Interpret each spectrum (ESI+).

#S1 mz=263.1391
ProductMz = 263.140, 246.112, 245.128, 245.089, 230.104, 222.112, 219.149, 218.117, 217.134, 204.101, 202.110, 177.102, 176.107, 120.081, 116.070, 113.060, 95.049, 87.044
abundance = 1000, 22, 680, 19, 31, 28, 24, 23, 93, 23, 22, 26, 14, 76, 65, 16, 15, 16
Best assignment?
The ion is C14H19N2O3+. Retention time: 3.2 min.
Peaks:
- 116.070 C5H10NO2+
- 120.081 C8H10N+
- 217.134 C13H17N2O+ loss of CH2O2
- 222.112 C12H16NO3+ loss of C2H3N
- 245.128 C14H17N2O2+ loss of H2O
- 263.140 precursor

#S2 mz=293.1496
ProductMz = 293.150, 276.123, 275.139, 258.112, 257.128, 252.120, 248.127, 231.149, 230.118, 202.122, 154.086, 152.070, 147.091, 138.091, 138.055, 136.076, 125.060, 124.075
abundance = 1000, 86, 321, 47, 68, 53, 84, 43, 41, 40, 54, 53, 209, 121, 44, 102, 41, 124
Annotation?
The ion is C15H21N2O4+. Retention time: 3.2 min.
Peaks:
- 124.075 C7H10NO+
- 125.060 C7H9O2+
- 136.076 C8H10NO+
- 138.055 C7H8NO2+
- 138.091 C8H12NO+
- 147.091 C9H11N2+
- 152.070 C8H10NO2+
- 154.086 C8H12NO2+
- 202.122 C13H16NO+ loss of C2H5NO3
- 230.118 C14H16NO2+ loss of CH5NO2
- 231.149 C14H19N2O+ loss of CH2O3
- 257.128 C15H17N2O2+ loss of 2 H2O
- 258.112 C15H16NO3+ loss of H2O + NH3
- 275.139 C15H19N2O3+ loss of H2O
- 276.123 C15H18NO4+ loss of NH3
- 293.150 precursor

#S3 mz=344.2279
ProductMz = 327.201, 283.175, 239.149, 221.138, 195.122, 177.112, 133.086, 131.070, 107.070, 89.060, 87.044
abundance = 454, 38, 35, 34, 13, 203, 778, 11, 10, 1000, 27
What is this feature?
heptaethylene glycol, OCCOCCOCCOCCOCCOCCOCCO; C14H30O8, [M+NH4]+. No standard was run. Retention time: 3.3 min.
Candidates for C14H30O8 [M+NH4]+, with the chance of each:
- heptaethylene glycol, OCCOCCOCCOCCOCCOCCOCCO 96%
- other 4%
Peaks:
- 89.060 C4H9O2+ (piece *CCOCCO)
- 133.086 C6H13O3+ (piece *CCOCCOCCO)
- 177.112 C8H17O4+ (piece *CCOCCOCCOCCO)
- 327.201 C14H31O8+ loss of NH3

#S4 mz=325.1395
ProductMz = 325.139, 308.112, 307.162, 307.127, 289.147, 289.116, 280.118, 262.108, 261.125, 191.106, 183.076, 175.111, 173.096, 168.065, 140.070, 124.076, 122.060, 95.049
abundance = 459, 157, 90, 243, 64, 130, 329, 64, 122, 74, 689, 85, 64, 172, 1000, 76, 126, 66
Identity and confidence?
Ion C15H21N2O6+, likely [M+H]+ of C15H20N2O6; structure open. Retention time: 3.4 min.
Peaks:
- 95.049 C6H7O+
- 122.060 C7H8NO+
- 124.076 C7H10NO+
- 140.070 C7H10NO2+
- 168.065 C8H10NO3+
- 173.096 C12H13O+
- 175.111 C12H15O+
- 183.076 C8H11N2O3+
- 191.106 C12H15O2+
- 262.108 C14H16NO4+ loss of CH5NO2
- 280.118 C14H18NO5+ loss of CH3NO
- 308.112 C15H18NO6+ loss of NH3
- 325.139 precursor

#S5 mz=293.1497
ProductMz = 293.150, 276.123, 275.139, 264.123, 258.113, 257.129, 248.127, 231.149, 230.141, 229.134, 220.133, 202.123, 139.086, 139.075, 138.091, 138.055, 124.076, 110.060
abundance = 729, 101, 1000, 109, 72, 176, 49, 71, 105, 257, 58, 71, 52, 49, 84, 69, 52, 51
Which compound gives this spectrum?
The ion is C15H21N2O4+. Retention time: 3.4 min.
Peaks:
- 110.060 C6H8NO+
- 124.076 C7H10NO+
- 138.055 C7H8NO2+
- 138.091 C8H12NO+
- 139.075 C8H11O2+
- 139.086 C7H11N2O+
- 202.123 C13H16NO+ loss of C2H5NO3
- 220.133 C13H18NO2+ loss of C2H3NO2
- 229.134 C14H17N2O+ loss of CH2O2 + H2O
- 230.141 C14H18N2O+•
- 231.149 C14H19N2O+ loss of CH2O3
- 248.127 C14H18NO3+ loss of CH3NO
- 257.129 C15H17N2O2+ loss of 2 H2O
- 258.113 C15H16NO3+ loss of H2O + NH3
- 264.123 C14H18NO4+ loss of CH3N
- 275.139 C15H19N2O3+ loss of H2O
- 276.123 C15H18NO4+ loss of NH3
- 293.150 precursor

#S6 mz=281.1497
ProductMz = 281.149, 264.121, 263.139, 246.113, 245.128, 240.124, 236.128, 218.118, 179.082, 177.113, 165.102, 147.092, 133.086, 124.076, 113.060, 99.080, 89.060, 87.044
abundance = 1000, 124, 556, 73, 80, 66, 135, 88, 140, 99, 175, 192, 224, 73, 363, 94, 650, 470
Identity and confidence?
The ion is C14H21N2O4+. Retention time: 3.4 min.
Peaks:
- 87.044 C4H7O2+
- 99.080 C6H11O+
- 113.060 C6H9O2+
- 124.076 C7H10NO+
- 147.092 C9H11N2+
- 165.102 C9H13N2O+
- 179.082 C9H11N2O2+
- 218.118 C13H16NO2+ loss of CH5NO2
- 236.128 C13H18NO3+ loss of CH3NO
- 240.124 C12H18NO4+ loss of C2H3N
- 245.128 C14H17N2O2+ loss of 2 H2O
- 246.113 C14H16NO3+ loss of H2O + NH3
- 263.139 C14H19N2O3+ loss of H2O
- 281.149 precursor

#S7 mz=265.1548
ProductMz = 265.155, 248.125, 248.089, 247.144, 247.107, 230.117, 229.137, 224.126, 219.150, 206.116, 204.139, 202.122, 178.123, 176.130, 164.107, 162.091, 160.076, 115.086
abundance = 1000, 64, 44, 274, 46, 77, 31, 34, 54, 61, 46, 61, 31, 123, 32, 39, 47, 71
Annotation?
The ion is C14H21N2O3+. Retention time: 3.4 min.
Peaks:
- 115.086 C5H11N2O+
- 160.076 C10H10NO+
- 162.091 C10H12NO+
- 164.107 C10H14NO+
- 176.130 C11H16N2+•
- 178.123 C11H16NO+ loss of C3H5NO2
- 202.122 C13H16NO+ loss of CH5NO2
- 204.139 C13H18NO+ loss of CH3NO2
- 230.117 C14H16NO2+ loss of H2O + NH3
- 247.144 C14H19N2O2+ loss of H2O
- 265.155 precursor

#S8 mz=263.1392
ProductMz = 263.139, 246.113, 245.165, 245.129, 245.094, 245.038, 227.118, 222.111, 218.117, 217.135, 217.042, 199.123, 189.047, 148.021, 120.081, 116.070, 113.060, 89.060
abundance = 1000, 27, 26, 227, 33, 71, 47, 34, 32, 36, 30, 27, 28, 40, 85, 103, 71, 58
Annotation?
Best ion formula, uncertain: C14H19N2O3+. Retention time: 3.4 min.
Peaks:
- 113.060 C6H9O2+
- 116.070 C5H10NO2+
- 120.081 C8H10N+
- 199.123 C13H15N2+ loss of CH2O2 + H2O
- 218.117 C13H16NO2+ loss of CH3NO
- 227.118 C14H15N2O+ loss of 2 H2O
- 245.129 C14H17N2O2+ loss of H2O
- 246.113 C14H16NO3+ loss of NH3
- 263.139 precursor

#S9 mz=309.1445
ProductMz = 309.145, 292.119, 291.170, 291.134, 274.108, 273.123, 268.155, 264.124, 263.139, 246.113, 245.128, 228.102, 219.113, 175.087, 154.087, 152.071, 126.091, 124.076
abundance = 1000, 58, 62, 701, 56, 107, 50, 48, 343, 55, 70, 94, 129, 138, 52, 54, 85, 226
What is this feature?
The ion is C15H21N2O5+. Retention time: 3.5 min.
Peaks:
- 124.076 C7H10NO+
- 126.091 C7H12NO+
- 152.071 C8H10NO2+
- 154.087 C8H12NO2+
- 175.087 C10H11N2O+
- 219.113 C12H15N2O2+ loss of C3H6O3
- 228.102 C14H14NO2+ loss of CH7NO3
- 245.128 C14H17N2O2+ loss of CH2O2 + H2O
- 246.113 C14H16NO3+ loss of CH5NO2
- 263.139 C14H19N2O3+ loss of CH2O2
- 264.124 C14H18NO4+ loss of CH3NO
- 273.123 C15H17N2O3+ loss of 2 H2O
- 291.134 C15H19N2O4+ loss of H2O
- 292.119 C15H18NO5+ loss of NH3
- 309.145 precursor

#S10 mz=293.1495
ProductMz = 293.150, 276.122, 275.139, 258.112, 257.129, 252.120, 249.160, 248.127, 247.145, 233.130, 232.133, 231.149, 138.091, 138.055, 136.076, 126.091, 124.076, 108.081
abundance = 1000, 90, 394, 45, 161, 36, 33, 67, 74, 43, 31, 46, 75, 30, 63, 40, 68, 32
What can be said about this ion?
The ion is C15H21N2O4+. Retention time: 3.5 min.
Peaks:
- 108.081 C7H10N+
- 124.076 C7H10NO+
- 126.091 C7H12NO+
- 136.076 C8H10NO+
- 138.055 C7H8NO2+
- 138.091 C8H12NO+
- 231.149 C14H19N2O+ loss of CH2O3
- 232.133 C14H18NO2+ loss of CH3NO2
- 247.145 C14H19N2O2+ loss of CH2O2
- 249.160 C14H21N2O2+ loss of CO2
- 257.129 C15H17N2O2+ loss of 2 H2O
- 258.112 C15H16NO3+ loss of H2O + NH3
- 275.139 C15H19N2O3+ loss of H2O
- 276.122 C15H18NO4+ loss of NH3
- 293.150 precursor

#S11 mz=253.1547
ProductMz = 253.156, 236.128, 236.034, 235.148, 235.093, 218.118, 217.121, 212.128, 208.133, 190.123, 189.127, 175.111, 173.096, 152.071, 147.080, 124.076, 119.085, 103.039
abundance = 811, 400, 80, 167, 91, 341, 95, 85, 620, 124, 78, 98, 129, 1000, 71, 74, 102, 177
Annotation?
Unassigned. Retention time: 3.5 min.

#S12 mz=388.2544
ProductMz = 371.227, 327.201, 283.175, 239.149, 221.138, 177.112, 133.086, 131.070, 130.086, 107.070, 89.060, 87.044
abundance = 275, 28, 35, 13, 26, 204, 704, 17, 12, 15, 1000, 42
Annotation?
Octaethylene glycol, OCCOCCOCCOCCOCCOCCOCCOCCO; C16H34O9, [M+NH4]+. No standard was run. Retention time: 3.6 min.
Candidates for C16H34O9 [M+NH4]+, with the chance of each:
- Octaethylene glycol, OCCOCCOCCOCCOCCOCCOCCOCCO 91%
- other 9%
Peaks:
- 87.044 C4H7O2+
- 89.060 C4H9O2+ (piece *CCOCCO)
- 133.086 C6H13O3+ (piece *CCOCCOCCO)
- 177.112 C8H17O4+ (piece *CCOCCOCCOCCO)
- 371.227 C16H35O9+ loss of NH3

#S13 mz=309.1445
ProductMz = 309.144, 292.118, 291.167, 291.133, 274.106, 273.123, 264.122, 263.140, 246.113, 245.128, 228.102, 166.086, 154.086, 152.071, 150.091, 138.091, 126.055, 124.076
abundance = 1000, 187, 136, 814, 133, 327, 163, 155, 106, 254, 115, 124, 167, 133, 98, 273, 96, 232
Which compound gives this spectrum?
The ion is C15H21N2O5+. Retention time: 3.6 min.
Peaks:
- 124.076 C7H10NO+
- 126.055 C6H8NO2+
- 138.091 C8H12NO+
- 150.091 C9H12NO+
- 152.071 C8H10NO2+
- 154.086 C8H12NO2+
- 166.086 C9H12NO2+
- 228.102 C14H14NO2+ loss of CH7NO3
- 245.128 C14H17N2O2+ loss of CH2O2 + H2O
- 246.113 C14H16NO3+ loss of CH5NO2
- 264.122 C14H18NO4+ loss of CH3NO
- 273.123 C15H17N2O3+ loss of 2 H2O
- 274.106 C15H16NO4+ loss of H2O + NH3
- 291.133 C15H19N2O4+ loss of H2O
- 292.118 C15H18NO5+ loss of NH3
- 309.144 precursor

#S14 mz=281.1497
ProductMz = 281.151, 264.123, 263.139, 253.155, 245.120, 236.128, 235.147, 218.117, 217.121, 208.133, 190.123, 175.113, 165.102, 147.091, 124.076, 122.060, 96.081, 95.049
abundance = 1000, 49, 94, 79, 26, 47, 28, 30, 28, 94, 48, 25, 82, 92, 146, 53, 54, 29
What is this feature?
Ion C14H21N2O4+, likely [M+H]+ of C14H20N2O4; structure open. Retention time: 3.6 min.
Peaks:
- 95.049 C6H7O+
- 96.081 C6H10N+
- 122.060 C7H8NO+
- 124.076 C7H10NO+
- 147.091 C9H11N2+
- 165.102 C9H13N2O+
- 175.113 C12H15O+
- 190.123 C12H16NO+ loss of C2H5NO3
- 208.133 C12H18NO2+ loss of C2H3NO2
- 218.117 C13H16NO2+ loss of CH5NO2
- 236.128 C13H18NO3+ loss of CH3NO
- 253.155 C13H21N2O3+ loss of CO
- 263.139 C14H19N2O3+ loss of H2O
- 264.123 C14H18NO4+ loss of NH3
- 281.151 precursor

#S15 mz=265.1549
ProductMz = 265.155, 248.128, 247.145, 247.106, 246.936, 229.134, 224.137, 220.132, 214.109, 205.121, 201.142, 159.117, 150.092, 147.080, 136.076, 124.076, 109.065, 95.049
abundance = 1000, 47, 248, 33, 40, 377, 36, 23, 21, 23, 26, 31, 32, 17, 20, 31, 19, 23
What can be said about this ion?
The ion is C14H21N2O3+. Retention time: 3.7 min.
Peaks:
- 95.049 C6H7O+
- 109.065 C7H9O+
- 124.076 C7H10NO+
- 136.076 C8H10NO+
- 147.080 C10H11O+
- 150.092 C9H12NO+
- 159.117 C12H15+
- 229.134 C14H17N2O+ loss of 2 H2O
- 248.128 C14H18NO3+ loss of NH3
- 265.155 precursor

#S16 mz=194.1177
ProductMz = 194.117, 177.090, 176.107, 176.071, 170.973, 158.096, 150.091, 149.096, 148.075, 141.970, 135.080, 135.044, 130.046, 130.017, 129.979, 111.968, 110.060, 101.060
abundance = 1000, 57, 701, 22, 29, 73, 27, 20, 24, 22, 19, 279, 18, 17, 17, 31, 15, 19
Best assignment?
Ion C11H16NO2+, likely [M+H]+ of C11H15NO2; structure open. Retention time: 3.7 min.
Peaks:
- 135.044 C8H7O2+ loss of C3H9N
- 158.096 C11H12N+ loss of 2 H2O
- 176.107 C11H14NO+ loss of H2O
- 177.090 C11H13O2+ loss of NH3
- 194.117 precursor

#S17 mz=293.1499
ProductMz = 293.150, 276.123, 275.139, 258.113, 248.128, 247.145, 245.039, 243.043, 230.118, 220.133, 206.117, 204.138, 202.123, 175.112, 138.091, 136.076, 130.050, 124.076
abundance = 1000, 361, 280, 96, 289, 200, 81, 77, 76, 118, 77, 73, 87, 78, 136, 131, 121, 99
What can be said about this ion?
Best ion formula, uncertain: C15H21N2O4+. Retention time: 3.8 min.
Peaks:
- 124.076 C7H10NO+
- 130.050 C5H8NO3+
- 136.076 C8H10NO+
- 138.091 C8H12NO+
- 175.112 C12H15O+
- 202.123 C13H16NO+ loss of C2H5NO3
- 204.138 C13H18NO+ loss of C2H3NO3
- 206.117 C12H16NO2+ loss of C3H5NO2
- 220.133 C13H18NO2+ loss of C2H3NO2
- 230.118 C14H16NO2+ loss of CH5NO2
- 247.145 C14H19N2O2+ loss of CH2O2
- 248.128 C14H18NO3+ loss of CH3NO
- 258.113 C15H16NO3+ loss of H2O + NH3
- 275.139 C15H19N2O3+ loss of H2O
- 276.123 C15H18NO4+ loss of NH3
- 293.150 precursor

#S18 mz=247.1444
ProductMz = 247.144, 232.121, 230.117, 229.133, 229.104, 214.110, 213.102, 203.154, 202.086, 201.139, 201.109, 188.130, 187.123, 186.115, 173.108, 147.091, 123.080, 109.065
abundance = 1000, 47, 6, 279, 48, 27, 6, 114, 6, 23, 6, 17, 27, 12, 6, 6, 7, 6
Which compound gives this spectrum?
The ion is C14H19N2O2+. Retention time: 3.8 min.
Peaks:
- 187.123 C12H15N2+ loss of C2H4O2
- 201.139 C13H17N2+ loss of CH2O2
- 203.154 C13H19N2+ loss of CO2
- 229.133 C14H17N2O+ loss of H2O
- 232.121 C13H16N2O2+•
- 247.144 precursor

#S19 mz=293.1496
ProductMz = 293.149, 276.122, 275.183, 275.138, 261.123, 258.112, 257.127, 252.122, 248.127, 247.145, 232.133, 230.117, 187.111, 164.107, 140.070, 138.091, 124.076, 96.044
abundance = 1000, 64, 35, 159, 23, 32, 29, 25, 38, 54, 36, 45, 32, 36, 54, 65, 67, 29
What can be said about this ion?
The ion is C15H21N2O4+. Retention time: 3.9 min.
Candidates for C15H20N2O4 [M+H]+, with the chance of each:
- Epiderstatin, CC1CC(C)C(O)=NC1=CC(=O)CC1CC(=O)N=C(O)C1 14%
- Bripiodionen, CC(C)C1OC(=C2C(=O)C(CC(N)=O)N=C2O)C=CC1C 8%
- CC1CC(C)C(=O)C(C(=N)CC2CC(=O)NC(=O)C2)C1=O 6%
- CC1(C)CC(=O)C(C(=N)CC2CC(=O)NC(=O)C2)=C(O)C1 3%
- other 69%
Peaks:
- 96.044 C5H6NO+
- 124.076 C7H10NO+
- 138.091 C8H12NO+
- 140.070 C7H10NO2+
- 164.107 C10H14NO+
- 187.111 C13H15O+
- 230.117 C14H16NO2+ loss of CH5NO2
- 232.133 C14H18NO2+ loss of CH3NO2
- 248.127 C14H18NO3+ loss of CH3NO
- 252.122 C13H18NO4+ loss of C2H3N
- 258.112 C15H16NO3+ loss of H2O + NH3
- 261.123 C14H17N2O3+ loss of CH4O
- 275.138 C15H19N2O3+ loss of H2O
- 276.122 C15H18NO4+ loss of NH3
- 293.149 precursor

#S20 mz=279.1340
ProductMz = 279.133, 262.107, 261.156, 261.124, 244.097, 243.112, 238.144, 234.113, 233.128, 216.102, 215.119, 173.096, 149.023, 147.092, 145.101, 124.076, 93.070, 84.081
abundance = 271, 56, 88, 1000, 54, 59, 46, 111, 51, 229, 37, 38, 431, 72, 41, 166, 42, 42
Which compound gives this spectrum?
Best ion formula, uncertain: C14H19N2O4+. Retention time: 4.0 min.
Peaks:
- 84.081 C5H10N+
- 93.070 C7H9+
- 124.076 C7H10NO+
- 145.101 C11H13+
- 147.092 C9H11N2+
- 149.023 C8H5O3+
- 216.102 C13H14NO2+ loss of CH5NO2
- 233.128 C13H17N2O2+ loss of CH2O2
- 234.113 C13H16NO3+ loss of CH3NO
- 244.097 C14H14NO3+ loss of H2O + NH3
- 261.124 C14H17N2O3+ loss of H2O
- 262.107 C14H16NO4+ loss of NH3
- 279.133 precursor

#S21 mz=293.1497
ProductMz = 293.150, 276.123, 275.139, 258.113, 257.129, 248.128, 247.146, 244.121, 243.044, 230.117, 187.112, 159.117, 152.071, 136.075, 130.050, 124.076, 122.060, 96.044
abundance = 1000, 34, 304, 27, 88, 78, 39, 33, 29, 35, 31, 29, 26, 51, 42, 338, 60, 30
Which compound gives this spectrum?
Ion C15H21N2O4+, likely [M+H]+ of C15H20N2O4; structure open. Retention time: 4.0 min.
Peaks:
- 96.044 C5H6NO+
- 122.060 C7H8NO+
- 124.076 C7H10NO+
- 130.050 C5H8NO3+
- 136.075 C8H10NO+
- 152.071 C8H10NO2+
- 159.117 C12H15+
- 187.112 C13H15O+
- 230.117 C14H16NO2+ loss of CH5NO2
- 248.128 C14H18NO3+ loss of CH3NO
- 257.129 C15H17N2O2+ loss of 2 H2O
- 275.139 C15H19N2O3+ loss of H2O
- 276.123 C15H18NO4+ loss of NH3
- 293.150 precursor

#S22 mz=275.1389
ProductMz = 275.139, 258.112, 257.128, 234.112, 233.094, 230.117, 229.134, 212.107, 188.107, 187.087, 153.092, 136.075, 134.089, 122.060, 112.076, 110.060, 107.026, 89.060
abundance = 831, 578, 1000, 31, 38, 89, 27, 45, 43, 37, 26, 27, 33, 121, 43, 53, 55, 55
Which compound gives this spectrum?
The ion is C15H19N2O3+. Retention time: 4.1 min.
Peaks:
- 110.060 C6H8NO+
- 112.076 C6H10NO+
- 122.060 C7H8NO+
- 188.107 C12H14NO+ loss of C3H5NO2
- 212.107 C14H14NO+ loss of CH5NO2
- 230.117 C14H16NO2+ loss of CH3NO
- 257.128 C15H17N2O2+ loss of H2O
- 258.112 C15H16NO3+ loss of NH3
- 275.139 precursor

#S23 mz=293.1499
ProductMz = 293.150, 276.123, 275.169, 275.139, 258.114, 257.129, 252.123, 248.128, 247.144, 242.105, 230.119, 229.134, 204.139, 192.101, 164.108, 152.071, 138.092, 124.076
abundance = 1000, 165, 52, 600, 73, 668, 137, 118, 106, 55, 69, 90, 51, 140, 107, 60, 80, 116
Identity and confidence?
Best ion formula, uncertain: C15H21N2O4+. Retention time: 4.1 min.
Candidates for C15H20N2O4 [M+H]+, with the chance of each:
- Epiderstatin, CC1CC(C)C(O)=NC1=CC(=O)CC1CC(=O)N=C(O)C1 19%
- CC1CC(C)C(O)=C(C(=N)CC2CC(=O)NC(=O)C2)C1=O 6%
- Bripiodionen, CC(C)C1OC(=C2C(=O)C(CC(N)=O)N=C2O)C=CC1C 5%
- other 70%
Peaks:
- 124.076 C7H10NO+
- 138.092 C8H12NO+
- 152.071 C8H10NO2+
- 164.108 C10H14NO+
- 192.101 C11H14NO2+
- 204.139 C13H18NO+ loss of C2H3NO3
- 229.134 C14H17N2O+ loss of CH2O2 + H2O
- 247.144 C14H19N2O2+ loss of CH2O2
- 248.128 C14H18NO3+ loss of CH3NO
- 252.123 C13H18NO4+ loss of C2H3N
- 257.129 C15H17N2O2+ loss of 2 H2O
- 275.139 C15H19N2O3+ loss of H2O
- 276.123 C15H18NO4+ loss of NH3
- 293.150 precursor

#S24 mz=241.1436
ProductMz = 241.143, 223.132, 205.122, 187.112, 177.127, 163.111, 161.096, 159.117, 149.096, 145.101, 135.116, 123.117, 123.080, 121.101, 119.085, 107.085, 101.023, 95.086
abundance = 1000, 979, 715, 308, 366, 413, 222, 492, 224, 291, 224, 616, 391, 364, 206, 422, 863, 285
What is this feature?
The ion is C13H21O4+. Retention time: 4.2 min.
Peaks:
- 95.086 C7H11+
- 101.023 C4H5O3+
- 107.085 C8H11+
- 119.085 C9H11+
- 121.101 C9H13+
- 123.080 C8H11O+
- 123.117 C9H15+
- 135.116 C10H15+
- 145.101 C11H13+ loss of C2H8O4
- 149.096 C10H13O+ loss of C3H8O3
- 159.117 C12H15+ loss of CH6O4
- 161.096 C11H13O+ loss of C2H8O3
- 163.111 C11H15O+ loss of C2H6O3
- 177.127 C12H17O+ loss of CH2O2 + H2O
- 187.112 C13H15O+ loss of 3 H2O
- 205.122 C13H17O2+ loss of 2 H2O
- 223.132 C13H19O3+ loss of H2O
- 241.143 precursor

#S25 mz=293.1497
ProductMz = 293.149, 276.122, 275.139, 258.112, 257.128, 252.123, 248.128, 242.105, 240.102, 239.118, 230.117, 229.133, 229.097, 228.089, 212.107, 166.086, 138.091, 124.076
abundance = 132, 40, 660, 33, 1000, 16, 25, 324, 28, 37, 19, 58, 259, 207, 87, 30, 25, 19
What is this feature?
Ion C15H21N2O4+, likely [M+H]+ of C15H20N2O4; structure open. Retention time: 4.2 min.
Peaks:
- 212.107 C14H14NO+ loss of CH7NO3
- 228.089 C13H12N2O2+•
- 229.097 C13H13N2O2+ loss of C2H8O2
- 229.133 C14H17N2O+ loss of CH2O2 + H2O
- 242.105 C14H14N2O2+•
- 257.128 C15H17N2O2+ loss of 2 H2O
- 275.139 C15H19N2O3+ loss of H2O
- 293.149 precursor

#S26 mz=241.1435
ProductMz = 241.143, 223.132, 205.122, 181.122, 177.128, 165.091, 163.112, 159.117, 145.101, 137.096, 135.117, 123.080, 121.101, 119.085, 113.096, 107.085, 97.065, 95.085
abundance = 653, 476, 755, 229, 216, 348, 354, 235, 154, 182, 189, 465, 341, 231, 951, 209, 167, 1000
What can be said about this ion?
Ion C13H21O4+, likely [M+H]+ of C13H20O4; structure open. Retention time: 4.2 min.
Peaks:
- 95.085 C7H11+
- 97.065 C6H9O+
- 107.085 C8H11+
- 113.096 C7H13O+
- 119.085 C9H11+
- 121.101 C9H13+
- 123.080 C8H11O+
- 135.117 C10H15+
- 137.096 C9H13O+
- 145.101 C11H13+ loss of C2H8O4
- 159.117 C12H15+ loss of CH6O4
- 163.112 C11H15O+ loss of C2H6O3
- 165.091 C10H13O2+ loss of C3H8O2
- 177.128 C12H17O+ loss of CH2O2 + H2O
- 181.122 C11H17O2+ loss of C2H4O2
- 205.122 C13H17O2+ loss of 2 H2O
- 223.132 C13H19O3+ loss of H2O
- 241.143 precursor

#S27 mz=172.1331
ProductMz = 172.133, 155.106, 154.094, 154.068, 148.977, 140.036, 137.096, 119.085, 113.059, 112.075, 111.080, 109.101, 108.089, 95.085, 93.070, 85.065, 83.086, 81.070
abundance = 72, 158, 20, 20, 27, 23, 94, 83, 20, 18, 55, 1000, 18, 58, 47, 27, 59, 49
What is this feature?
The ion is C9H18NO2+. Retention time: 4.3 min.
Peaks:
- 81.070 C6H9+ loss of C3H9NO2
- 83.086 C6H11+ loss of C3H7NO2
- 93.070 C7H9+ loss of C2H9NO2
- 95.085 C7H11+ loss of C2H7NO2
- 109.101 C8H13+ loss of CH5NO2
- 111.080 C7H11O+ loss of C2H7NO
- 119.085 C9H11+ loss of 2 H2O + NH3
- 137.096 C9H13O+ loss of H2O + NH3
- 155.106 C9H15O2+ loss of NH3
- 172.133 precursor

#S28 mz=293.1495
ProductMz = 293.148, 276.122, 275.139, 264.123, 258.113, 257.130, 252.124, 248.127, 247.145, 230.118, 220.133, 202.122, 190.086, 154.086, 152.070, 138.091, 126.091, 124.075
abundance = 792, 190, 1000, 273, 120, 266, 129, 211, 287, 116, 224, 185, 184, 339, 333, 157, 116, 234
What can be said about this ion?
The ion is C15H21N2O4+. Retention time: 4.3 min.
Candidates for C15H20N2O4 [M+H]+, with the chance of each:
- Epiderstatin, CC1CC(C)C(O)=NC1=CC(=O)CC1CC(=O)N=C(O)C1 31%
- Bripiodionen, CC(C)C1OC(=C2C(=O)C(CC(N)=O)N=C2O)C=CC1C 9%
- CC1CC(C)C(O)=C(C(=N)CC2CC(=O)NC(=O)C2)C1=O 3%
- other 57%
Peaks:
- 124.075 C7H10NO+
- 126.091 C7H12NO+
- 138.091 C8H12NO+
- 152.070 C8H10NO2+
- 154.086 C8H12NO2+
- 190.086 C11H12NO2+
- 202.122 C13H16NO+ loss of C2H5NO3
- 220.133 C13H18NO2+ loss of C2H3NO2
- 230.118 C14H16NO2+ loss of CH5NO2
- 248.127 C14H18NO3+ loss of CH3NO
- 258.113 C15H16NO3+ loss of H2O + NH3
- 264.123 C14H18NO4+ loss of CH3N
- 275.139 C15H19N2O3+ loss of H2O
- 276.122 C15H18NO4+ loss of NH3
- 293.148 precursor

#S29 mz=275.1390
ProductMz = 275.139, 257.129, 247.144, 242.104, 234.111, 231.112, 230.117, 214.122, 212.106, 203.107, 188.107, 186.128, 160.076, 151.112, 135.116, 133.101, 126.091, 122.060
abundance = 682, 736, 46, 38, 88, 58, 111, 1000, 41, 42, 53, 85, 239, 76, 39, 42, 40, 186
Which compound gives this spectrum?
The ion is C15H19N2O3+. Retention time: 4.3 min.
Peaks:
- 122.060 C7H8NO+
- 133.101 C10H13+
- 151.112 C10H15O+
- 160.076 C10H10NO+
- 186.128 C13H16N+ loss of C2H3NO3
- 188.107 C12H14NO+ loss of C3H5NO2
- 203.107 C13H15O2+ loss of C2H4N2O
- 214.122 C14H16NO+ loss of CH3NO2
- 230.117 C14H16NO2+ loss of CH3NO
- 231.112 C13H15N2O2+ loss of C2H4O
- 234.111 C13H16NO3+ loss of C2H3N
- 247.144 C14H19N2O2+ loss of CO
- 257.129 C15H17N2O2+ loss of H2O
- 275.139 precursor

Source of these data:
Source given for the study: environmental samples
Acquired on: Q Exactive
Study design: Ocean dissolved organic matter (DOM) from a coastal pier was extracted on PPL sorbent at different sample pH values to optimize extraction. Duplicate extractions at pH 3 to 6 are compared, with blanks included.
Preparation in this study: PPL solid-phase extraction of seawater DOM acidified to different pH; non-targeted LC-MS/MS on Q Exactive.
This injection: extract: PPL solid-phase extraction at pH 4; setting: coastal pier, seawater; material: seawater dissolved organic matter; treatment: sample pH 4 before extraction
Project: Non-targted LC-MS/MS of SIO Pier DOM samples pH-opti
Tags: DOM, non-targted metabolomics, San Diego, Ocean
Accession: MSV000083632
